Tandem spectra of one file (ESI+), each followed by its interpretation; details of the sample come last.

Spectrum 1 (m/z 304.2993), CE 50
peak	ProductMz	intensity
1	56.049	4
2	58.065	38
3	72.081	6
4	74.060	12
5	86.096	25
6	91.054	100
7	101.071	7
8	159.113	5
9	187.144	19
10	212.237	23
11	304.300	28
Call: Benzododecinium, CCCCCCCCCCCC[N+](C)(C)Cc1ccccc1 or a close isomer (C21H38N, [M]+). Likely class: Benzene and substituted derivatives. Confidence 0.93. Retention time: 6.4 min.
Peak assignments: 304.300 = precursor | 212.237 = C14H30N+ (C7H8 lost) | 91.054 = C7H7+ | 86.096 = C5H12N+ | 72.081 = C4H10N+ | 58.065 = C3H8N+ | 56.049 = C3H6N+
Structure candidates for C21H38N [M]+, most likely first: Benzododecinium, CCCCCCCCCCCC[N+](C)(C)Cc1ccccc1: 0.93 | other: 0.07

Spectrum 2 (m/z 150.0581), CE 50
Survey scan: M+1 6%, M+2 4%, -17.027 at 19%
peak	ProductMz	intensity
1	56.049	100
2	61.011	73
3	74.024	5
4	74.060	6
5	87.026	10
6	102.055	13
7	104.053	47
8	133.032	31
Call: [M+H]+ of Methionine (C5H11NO2S); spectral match. CSCCC(N)C(=O)O. (Organic acids and derivatives / Carboxylic acids and derivatives). Retention time: 6.4 min.
Peak assignments: 133.032 = C5H9O2S+ (NH3 lost) | 104.053 = C4H10NS+ (CH2O2 lost) | 102.055 = C4H8NO2+ (CH4S lost) | 87.026 = C4H7S+ (CH5NO2 lost) | 74.060 = C3H8NO+ (C2H4OS lost) | 74.024 = C2H4NO2+ (C3H8S lost) | 61.011 = C2H5S+ (C3H7NO2 lost) | 56.049 = C3H6N+ (C2H6O2S lost)

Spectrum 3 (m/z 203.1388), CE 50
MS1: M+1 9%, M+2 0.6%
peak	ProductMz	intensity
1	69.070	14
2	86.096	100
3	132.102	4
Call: Ion C9H19N2O3+, likely [M+H]+ of C9H18N2O3; structure open. Likely class: Carboxylic acids and derivatives. Confidence 0.99. Retention time: 6.4 min.
Peak assignments: 132.102 = C6H14NO2+ (C3H5NO lost) | 86.096 = C5H12N+ | 69.070 = C5H9+
Structure candidates for C9H18N2O3 [M+H]+, most likely first: Ala-Ile, CCC(C)C(NC(=O)C(C)N)C(=O)O: 0.24 | Ala-Leu, CC(C)CC(NC(=O)C(C)N)C(=O)O: 0.04 | other: 0.72

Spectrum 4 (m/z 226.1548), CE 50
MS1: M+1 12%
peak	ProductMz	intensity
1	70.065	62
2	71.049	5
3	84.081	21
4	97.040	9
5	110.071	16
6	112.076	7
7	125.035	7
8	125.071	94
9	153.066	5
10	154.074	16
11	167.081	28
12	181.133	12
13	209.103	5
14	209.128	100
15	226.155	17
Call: Ion formula C11H20N3O2+; adduct and structure open. Likely class: Carboxylic acids and derivatives. Confidence 0.99. Retention time: 6.4 min.
Peak assignments: 226.155 = precursor | 209.128 = C11H17N2O2+ (NH3 lost) | 181.133 = C10H17N2O+ (CH3NO lost) | 167.081 = C8H11N2O2+ (C3H9N lost) | 154.074 = C7H10N2O2+• | 153.066 = C7H9N2O2+ (C4H11N lost) | 125.071 = C6H9N2O+ | 125.035 = C5H5N2O2+ | 112.076 = C6H10NO+ | 110.071 = C5H8N3+ | 97.040 = C4H5N2O+ | 84.081 = C5H10N+ | 71.049 = C4H7O+ | 70.065 = C4H8N+

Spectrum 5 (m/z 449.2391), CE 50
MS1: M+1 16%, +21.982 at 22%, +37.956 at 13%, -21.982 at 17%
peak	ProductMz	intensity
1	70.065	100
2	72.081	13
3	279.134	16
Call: Ion C22H33N4O6+, likely [M+H]+ of C22H32N4O6; structure open. Likely class: Polypeptides. Confidence 0.95. Retention time: 6.4 min.
Peak assignments: 279.134 = C14H19N2O4+ | 72.081 = C4H10N+ | 70.065 = C4H8N+
Structure candidates for C22H32N4O6 [M+H]+, most likely first: CCC(C)C(NC(=O)CN)C(=O)N1CCCC1C(=O)NC(Cc1ccc(O)cc1)C(=O)O (in silico): 0.09 | CC(C)CC(NC(=O)CN)C(=O)N1CCCC1C(=O)NC(Cc1ccc(O)cc1)C(=O)O (in silico): 0.03 | other: 0.88

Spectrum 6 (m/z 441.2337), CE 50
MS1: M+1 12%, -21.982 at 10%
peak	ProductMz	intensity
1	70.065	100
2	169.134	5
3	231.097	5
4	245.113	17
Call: Ion C20H33N4O7+, likely [M+H]+ of C20H32N4O7; structure open. Likely class: Polypeptides. Confidence 1.00. Retention time: 6.4 min.
Peak assignments: 245.113 = C10H17N2O5+ | 231.097 = C9H15N2O5+ | 169.134 = C9H17N2O+ | 70.065 = C4H8N+
Structure candidates for C20H32N4O7 [M+H]+, most likely first: CC(C)C(NC(=O)C1CCCN1)C(=O)N1CCCC1C(=O)NC(CCC(=O)O)C(=O)O (in silico): 0.16 | CC(C)C(N)C(=O)N1CCCC1C(=O)N1CCCC1C(=O)NC(CCC(=O)O)C(=O)O (in silico): 0.03 | other: 0.81

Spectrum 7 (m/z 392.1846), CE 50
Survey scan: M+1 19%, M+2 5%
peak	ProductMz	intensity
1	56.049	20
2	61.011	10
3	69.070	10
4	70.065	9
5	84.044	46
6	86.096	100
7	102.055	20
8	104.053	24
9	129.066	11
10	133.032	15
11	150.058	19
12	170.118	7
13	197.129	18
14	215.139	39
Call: Ion C16H30N3O6S+, likely [M+H]+ of C16H29N3O6S; structure open. Likely class: Polypeptides. Confidence 1.00. Retention time: 6.4 min.
Peak assignments: 215.139 = C10H19N2O3+ | 197.129 = C10H17N2O2+ | 170.118 = C9H16NO2+ | 150.058 = C5H12NO2S+ | 133.032 = C5H9O2S+ | 129.066 = C5H9N2O2+ | 104.053 = C4H10NS+ | 102.055 = C4H8NO2+ | 86.096 = C5H12N+ | 84.044 = C4H6NO+ | 70.065 = C4H8N+ | 69.070 = C5H9+ | 61.011 = C2H5S+ | 56.049 = C3H6N+
Structure candidates for C16H29N3O6S [M+H]+, most likely first: Glu-Ile-Met, CCC(C)C(NC(=O)C(N)CCC(=O)O)C(=O)NC(CCSC)C(=O)O: 0.46 | Glu-Leu-Met, CSCCC(NC(=O)C(CC(C)C)NC(=O)C(N)CCC(=O)O)C(=O)O: 0.07 | other: 0.47

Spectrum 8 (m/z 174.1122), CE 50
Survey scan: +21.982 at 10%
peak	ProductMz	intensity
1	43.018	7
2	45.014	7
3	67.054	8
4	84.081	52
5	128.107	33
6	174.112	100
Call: Ion C8H16NO3+, likely [M+H]+ of C8H15NO3; structure open. Confidence 0.92. Retention time: 6.4 min.
Peak assignments: 174.112 = precursor | 128.107 = C7H14NO+ (CH2O2 lost) | 84.081 = C5H10N+ (C3H6O3 lost) | 67.054 = C5H7+ | 43.018 = C2H3O+
Structure candidates for C8H15NO3 [M+H]+, most likely first: 1-(1-hydroxyethyl)piperidine-2-carboxylic acid, CC(O)N1CCCCC1C(=O)O: 0.15 | 1-(2-hydroxyethyl)piperidine-2-carboxylic acid, O=C(O)C1CCCCN1CCO: 0.05 | other: 0.80

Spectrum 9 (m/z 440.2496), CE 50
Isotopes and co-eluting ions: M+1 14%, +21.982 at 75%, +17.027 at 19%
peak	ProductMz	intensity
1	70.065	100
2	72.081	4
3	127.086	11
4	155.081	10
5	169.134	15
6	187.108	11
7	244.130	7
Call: Ion C20H34N5O6+, likely [M+H]+ of C20H33N5O6; structure open. Likely class: Polypeptides. Confidence 0.93. Retention time: 6.4 min.
Peak assignments: 187.108 = C8H15N2O3+ | 169.134 = C9H17N2O+ | 155.081 = C7H11N2O2+ | 127.086 = C6H11N2O+ | 72.081 = C4H10N+ | 70.065 = C4H8N+
Structure candidates for C20H33N5O6 [M+H]+, most likely first: CC(NC(=O)C1CCCN1C(=O)CNC(=O)C(NC(=O)C1CCCN1)C(C)C)C(=O)O (in silico): 0.17 | CC(NC(=O)C1CCCN1C(=O)CNC(=O)C1CCCN1C(=O)C(N)C(C)C)C(=O)O (in silico): 0.03 | other: 0.80

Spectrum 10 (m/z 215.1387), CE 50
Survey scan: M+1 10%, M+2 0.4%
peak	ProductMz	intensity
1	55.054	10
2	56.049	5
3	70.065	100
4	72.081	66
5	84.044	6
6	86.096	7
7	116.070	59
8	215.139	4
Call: C10H18N2O3, [M+H]+: Valylproline or an isomer (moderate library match). CC(C)C(N)C(=O)N1CCCC1C(=O)O Could also be H-Pro-Val-OH (CC(C)C(NC(=O)C1CCCN1)C(=O)O). Belongs to Organic acids and derivatives > Carboxylic acids and derivatives. Possibly an in-source product of scan 7. Retention time: 6.4 min.
Peak assignments: 215.139 = precursor | 116.070 = C5H10NO2+ (C5H9NO lost) | 86.096 = C5H12N+ | 84.044 = C4H6NO+ | 72.081 = C4H10N+ | 70.065 = C4H8N+ | 55.054 = C4H7+

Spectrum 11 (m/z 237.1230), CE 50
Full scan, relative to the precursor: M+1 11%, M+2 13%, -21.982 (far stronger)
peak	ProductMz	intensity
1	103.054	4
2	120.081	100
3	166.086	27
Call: Ion C12H17N2O3+, likely [M+H]+ of C12H16N2O3; structure open. Likely class: Carboxylic acids and derivatives. Confidence 0.99. Retention time: 6.4 min.
Peak assignments: 166.086 = C9H12NO2+ (C3H5NO lost) | 120.081 = C8H10N+ | 103.054 = C8H7+
Structure candidates for C12H16N2O3 [M+H]+, most likely first: 2-(ethylcarbamoylamino)-3-phenylpropanoic acid, CCNC(=O)NC(Cc1ccccc1)C(=O)O: 0.14 | Ala-phe, CC(N)C(=O)NC(Cc1ccccc1)C(=O)O: 0.11 | beta-Ala-Phe, NCCC(=O)NC(Cc1ccccc1)C(=O)O: 0.05 | other: 0.70

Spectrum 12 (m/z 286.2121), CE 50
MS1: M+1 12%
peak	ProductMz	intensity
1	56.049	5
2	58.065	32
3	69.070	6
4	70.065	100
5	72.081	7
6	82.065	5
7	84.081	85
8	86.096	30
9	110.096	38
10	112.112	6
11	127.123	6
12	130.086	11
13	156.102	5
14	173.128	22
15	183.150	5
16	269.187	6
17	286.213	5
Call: Tentative composition C14H28N3O3+. Likely class: Carboxylic acids and derivatives. Confidence 0.82. Retention time: 6.4 min.
Peak assignments: 286.213 = precursor | 183.150 = C10H19N2O+ | 173.128 = C8H17N2O2+ | 156.102 = C8H14NO2+ | 130.086 = C6H12NO2+ | 127.123 = C7H15N2+ | 112.112 = C7H14N+ | 110.096 = C7H12N+ | 86.096 = C5H12N+ | 84.081 = C5H10N+ | 82.065 = C5H8N+ | 72.081 = C4H10N+ | 70.065 = C4H8N+ | 69.070 = C5H9+ | 58.065 = C3H8N+ | 56.049 = C3H6N+

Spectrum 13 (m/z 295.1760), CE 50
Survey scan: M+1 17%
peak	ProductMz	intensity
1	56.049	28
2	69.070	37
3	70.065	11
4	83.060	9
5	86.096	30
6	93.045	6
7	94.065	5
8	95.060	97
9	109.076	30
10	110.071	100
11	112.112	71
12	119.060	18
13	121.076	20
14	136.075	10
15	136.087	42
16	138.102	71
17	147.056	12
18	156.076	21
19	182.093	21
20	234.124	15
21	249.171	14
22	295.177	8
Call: Ion C14H23N4O3+, likely [M+H]+ of C14H22N4O3; structure open. Likely class: Carboxylic acids and derivatives. Confidence 0.80. Retention time: 6.4 min.
Peak assignments: 295.177 = precursor | 249.171 = C13H21N4O+ (CH2O2 lost) | 182.093 = C8H12N3O2+ | 156.076 = C6H10N3O2+ | 147.056 = C8H7N2O+ | 138.102 = C7H12N3+ | 136.087 = C7H10N3+ | 136.075 = C8H10NO+ | 121.076 = C7H9N2+ | 119.060 = C7H7N2+ | 112.112 = C7H14N+ | 110.071 = C5H8N3+ | 109.076 = C6H9N2+ | 95.060 = C5H7N2+ | 94.065 = C6H8N+ | 93.045 = C5H5N2+ | 86.096 = C5H12N+ | 83.060 = C4H7N2+ | 70.065 = C4H8N+ | 69.070 = C5H9+ | 56.049 = C3H6N+

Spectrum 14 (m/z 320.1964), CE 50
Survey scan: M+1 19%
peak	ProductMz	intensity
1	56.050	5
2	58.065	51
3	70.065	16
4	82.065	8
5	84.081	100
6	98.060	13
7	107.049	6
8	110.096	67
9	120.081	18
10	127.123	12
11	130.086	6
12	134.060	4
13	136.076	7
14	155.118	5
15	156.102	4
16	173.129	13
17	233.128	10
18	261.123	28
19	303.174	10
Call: Ion C17H26N3O3+, likely [M+H]+ of C17H25N3O3; structure open. Likely class: Carboxylic acids and derivatives. Confidence 0.94. Retention time: 6.4 min.
Peak assignments: 261.123 = C14H17N2O3+ (C3H9N lost) | 233.128 = C13H17N2O2+ (C4H9NO lost) | 173.129 = C8H17N2O2+ | 156.102 = C8H14NO2+ | 155.118 = C8H15N2O+ | 136.076 = C8H10NO+ | 134.060 = C8H8NO+ | 130.086 = C6H12NO2+ | 127.123 = C7H15N2+ | 120.081 = C8H10N+ | 110.096 = C7H12N+ | 107.049 = C7H7O+ | 98.060 = C5H8NO+ | 84.081 = C5H10N+ | 82.065 = C5H8N+ | 70.065 = C4H8N+ | 58.065 = C3H8N+ | 56.050 = C3H6N+

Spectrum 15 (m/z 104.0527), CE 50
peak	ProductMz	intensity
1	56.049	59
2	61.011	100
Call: Ion formula C4H10NS+; adduct and structure open. May be an in-source fragment. Confidence 1.00. Retention time: 6.4 min.
Peak assignments: 61.011 = C2H5S+ (C2H5N lost) | 56.049 = C3H6N+ (CH4S lost)

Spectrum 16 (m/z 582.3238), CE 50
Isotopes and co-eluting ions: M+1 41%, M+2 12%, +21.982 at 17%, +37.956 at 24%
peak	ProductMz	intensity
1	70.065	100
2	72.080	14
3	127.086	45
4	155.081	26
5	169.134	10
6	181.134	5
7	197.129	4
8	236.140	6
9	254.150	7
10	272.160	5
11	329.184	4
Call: Ion C26H44N7O8+, likely [M+H]+ of C26H43N7O8; structure open. Confidence 0.93. Retention time: 6.4 min.
Peak assignments: 272.160 = C12H22N3O4+ | 254.150 = C12H20N3O3+ | 236.140 = C12H18N3O2+ | 197.129 = C10H17N2O2+ | 181.134 = C10H17N2O+ | 169.134 = C9H17N2O+ | 155.081 = C7H11N2O2+ | 127.086 = C6H11N2O+ | 72.080 = C4H10N+ | 70.065 = C4H8N+
Structure candidates for C26H43N7O8 [M+H]+, most likely first: CC(C)C(NC(=O)C1CCCN1C(=O)CN)C(=O)NCC(=O)N1CCCC1C(=O)NC(C(=O)NCC(=O)O)C(C)C (in silico): 0.18 | other: 0.82

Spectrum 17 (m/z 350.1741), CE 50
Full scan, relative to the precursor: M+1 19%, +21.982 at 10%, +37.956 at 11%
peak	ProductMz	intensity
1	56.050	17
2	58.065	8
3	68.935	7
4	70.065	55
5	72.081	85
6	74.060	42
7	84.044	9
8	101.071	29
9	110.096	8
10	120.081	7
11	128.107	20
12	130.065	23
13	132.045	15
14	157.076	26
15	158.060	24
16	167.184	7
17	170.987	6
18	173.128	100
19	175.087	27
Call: Ion C14H28N3O5S+, likely [M+H]+ of C14H27N3O5S; structure open. Likely class: Carboxylic acids and derivatives. Confidence 0.99. Retention time: 6.4 min.
Peak assignments: 175.087 = C10H11N2O+ | 173.128 = C8H17N2O2+ | 170.987 = C5H3N2O3S+ | 158.060 = C10H8NO+ | 157.076 = C10H9N2+ | 132.045 = C8H6NO+ | 130.065 = C9H8N+ | 128.107 = C7H14NO+ | 120.081 = C8H10N+ | 110.096 = C7H12N+ | 101.071 = C4H9N2O+ | 84.044 = C4H6NO+ | 74.060 = C3H8NO+ | 72.081 = C4H10N+ | 70.065 = C4H8N+ | 58.065 = C3H8N+ | 56.050 = C3H6N+
Structure candidates for C14H27N3O5S [M+H]+, most likely first: Thr-Val-Met, CSCCC(NC(=O)C(NC(=O)C(N)C(C)O)C(C)C)C(=O)O: 0.49 | Val-Thr-Met, CSCCC(NC(=O)C(NC(=O)C(N)C(C)C)C(C)O)C(=O)O: 0.03 | other: 0.48

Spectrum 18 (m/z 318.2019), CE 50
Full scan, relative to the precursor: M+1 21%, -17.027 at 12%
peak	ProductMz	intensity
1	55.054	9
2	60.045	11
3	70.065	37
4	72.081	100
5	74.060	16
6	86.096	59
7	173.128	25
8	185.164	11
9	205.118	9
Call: Ion C14H28N3O5+, likely [M+H]+ of C14H27N3O5; structure open. Confidence 0.99. Retention time: 6.5 min.
Peak assignments: 205.118 = C8H17N2O4+ | 185.164 = C10H21N2O+ | 173.128 = C8H17N2O2+ | 86.096 = C5H12N+ | 74.060 = C3H8NO+ | 72.081 = C4H10N+ | 70.065 = C4H8N+ | 60.045 = C2H6NO+ | 55.054 = C4H7+
Structure candidates for C14H27N3O5 [M+H]+, most likely first: Leu-Ser-Val, CC(C)CC(N)C(=O)NC(CO)C(=O)NC(C(=O)O)C(C)C: 0.12 | Ser-Leu-Val, CC(C)CC(NC(=O)C(N)CO)C(=O)NC(C(=O)O)C(C)C: 0.04 | other: 0.84

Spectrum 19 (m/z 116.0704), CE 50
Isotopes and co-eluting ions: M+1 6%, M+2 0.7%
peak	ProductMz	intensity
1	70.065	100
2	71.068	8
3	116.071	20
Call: Ion formula C5H10NO2+; adduct and structure open. Likely class: Carboxylic acids and derivatives. May be an in-source fragment. Confidence 1.00. Retention time: 6.5 min.
Peak assignments: 116.071 = precursor | 70.065 = C4H8N+ (CH2O2 lost)

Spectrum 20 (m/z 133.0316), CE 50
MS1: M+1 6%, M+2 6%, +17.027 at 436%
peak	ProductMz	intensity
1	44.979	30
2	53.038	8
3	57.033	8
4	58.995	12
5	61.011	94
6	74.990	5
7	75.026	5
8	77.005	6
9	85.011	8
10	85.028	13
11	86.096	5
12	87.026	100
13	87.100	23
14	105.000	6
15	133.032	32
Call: Ion formula C5H9O2S+; adduct and structure open. Confidence 1.00. Retention time: 6.5 min.
Peak assignments: 133.032 = precursor | 105.000 = C3H5O2S+ (C2H4 lost) | 87.026 = C4H7S+ (CH2O2 lost) | 85.028 = C4H5O2+ (CH4S lost) | 85.011 = C4H5S+ (CH4O2 lost) | 77.005 = C2H5OS+ (C3H4O lost) | 75.026 = C3H7S+ (C2H2O2 lost) | 74.990 = C2H3OS+ (C3H6O lost) | 61.011 = C2H5S+ (C3H4O2 lost) | 58.995 = C2H3S+ (C3H6O2 lost) | 57.033 = C3H5O+ (C2H4OS lost) | 53.038 = C4H5+ (CH4O2S lost) | 44.979 = CHS+ (C4H8O2 lost)

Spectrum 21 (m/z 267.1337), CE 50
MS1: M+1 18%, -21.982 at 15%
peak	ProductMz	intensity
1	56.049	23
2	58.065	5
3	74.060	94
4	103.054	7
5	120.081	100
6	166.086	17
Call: Tentative: H-Thr-Phe-OH (C13H18N2O4, [M+H]+), CC(O)C(N)C(=O)NC(Cc1ccccc1)C(=O)O, or a close isomer. Compound class: Carboxylic acids and derivatives. Retention time: 6.5 min.
Peak assignments: 166.086 = C9H12NO2+ | 120.081 = C8H10N+ | 74.060 = C3H8NO+ | 58.065 = C3H8N+ | 56.049 = C3H6N+

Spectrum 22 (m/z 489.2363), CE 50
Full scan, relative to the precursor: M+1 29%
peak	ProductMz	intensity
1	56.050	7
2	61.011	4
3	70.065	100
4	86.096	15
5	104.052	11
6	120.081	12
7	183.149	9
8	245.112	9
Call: Ion C21H37N4O7S+, likely [M+H]+ of C21H36N4O7S; structure open. Likely class: Polypeptides. Confidence 0.97. Retention time: 6.5 min.
Peak assignments: 245.112 = C10H17N2O5+ | 183.149 = C10H19N2O+ | 120.081 = C8H10N+ | 104.052 = C4H10NS+ | 86.096 = C5H12N+ | 70.065 = C4H8N+ | 61.011 = C2H5S+ | 56.050 = C3H6N+
Structure candidates for C21H36N4O7S [M+H]+, most likely first: CCC(C)C(NC(=O)C1CCCN1C(=O)C(N)CCSC)C(=O)NC(CCC(=O)O)C(=O)O (in silico): 0.15 | other: 0.85

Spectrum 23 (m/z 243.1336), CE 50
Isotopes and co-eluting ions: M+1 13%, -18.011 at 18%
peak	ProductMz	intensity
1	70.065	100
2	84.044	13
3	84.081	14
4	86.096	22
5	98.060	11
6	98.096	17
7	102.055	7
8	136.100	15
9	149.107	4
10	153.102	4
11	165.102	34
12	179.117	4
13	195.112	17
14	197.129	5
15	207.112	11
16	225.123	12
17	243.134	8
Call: Ion formula C11H19N2O4+; adduct and structure open. Confidence 0.99. Retention time: 6.5 min.
Peak assignments: 243.134 = precursor | 225.123 = C11H17N2O3+ (H2O lost) | 207.112 = C11H15N2O2+ (2 H2O lost) | 197.129 = C10H17N2O2+ (CH2O2 lost) | 195.112 = C10H15N2O2+ (CH4O2 lost) | 179.117 = C10H15N2O+ (CH2O2 + H2O lost) | 165.102 = C9H13N2O+ (C2H6O3 lost) | 153.102 = C8H13N2O+ (C3H6O3 lost) | 149.107 = C9H13N2+ (C2H6O4 lost) | 136.100 = C8H12N2+• | 102.055 = C4H8NO2+ | 98.096 = C6H12N+ | 98.060 = C5H8NO+ | 86.096 = C5H12N+ | 84.081 = C5H10N+ | 84.044 = C4H6NO+ | 70.065 = C4H8N+
Structure candidates for C11H18N2O4 [M+H]+, most likely first: CC(C)CC1NC(=O)C(CCC(=O)O)NC1=O: 0.13 | 3-(5-butan-2-yl-3,6-dioxopiperazin-2-yl)propanoic acid, CCC(C)C1NC(=O)C(CCC(=O)O)NC1=O: 0.09 | Matsudipeptide B, CCC(C)C1NC(=O)C2(OO)CCCN2C1=O: 0.07 | Actinozine A, CC(C)CC1NC(=O)C2(OO)CCCN2C1=O: 0.04 | other: 0.67

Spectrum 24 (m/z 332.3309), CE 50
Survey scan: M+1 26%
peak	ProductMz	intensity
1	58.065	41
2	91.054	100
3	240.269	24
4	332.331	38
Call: Ion formula C23H42N+; adduct and structure open. Likely class: Benzene and substituted derivatives. Confidence 1.00. Retention time: 6.5 min.
Peak assignments: 332.331 = precursor | 240.269 = C16H34N+ (C7H8 lost) | 91.054 = C7H7+ | 58.065 = C3H8N+

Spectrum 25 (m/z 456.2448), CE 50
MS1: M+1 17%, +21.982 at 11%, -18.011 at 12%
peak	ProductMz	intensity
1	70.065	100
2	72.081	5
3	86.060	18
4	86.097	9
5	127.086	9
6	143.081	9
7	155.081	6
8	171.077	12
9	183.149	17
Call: Ion C20H34N5O7+, likely [M+H]+ of C20H33N5O7; structure open. Likely class: Polypeptides. Confidence 1.00. Retention time: 6.5 min.
Peak assignments: 183.149 = C10H19N2O+ | 171.077 = C7H11N2O3+ | 155.081 = C7H11N2O2+ | 143.081 = C6H11N2O2+ | 127.086 = C6H11N2O+ | 86.097 = C5H12N+ | 86.060 = C4H8NO+ | 72.081 = C4H10N+ | 70.065 = C4H8N+

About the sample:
Organism or sample type: Escherichia coli
Mass spectrometer: Thermo Orbitrap Exploris 240
Treatment: untreated growth control
Material: culture supernatant
Strain: clinical isolate
Time: 4 h
Project: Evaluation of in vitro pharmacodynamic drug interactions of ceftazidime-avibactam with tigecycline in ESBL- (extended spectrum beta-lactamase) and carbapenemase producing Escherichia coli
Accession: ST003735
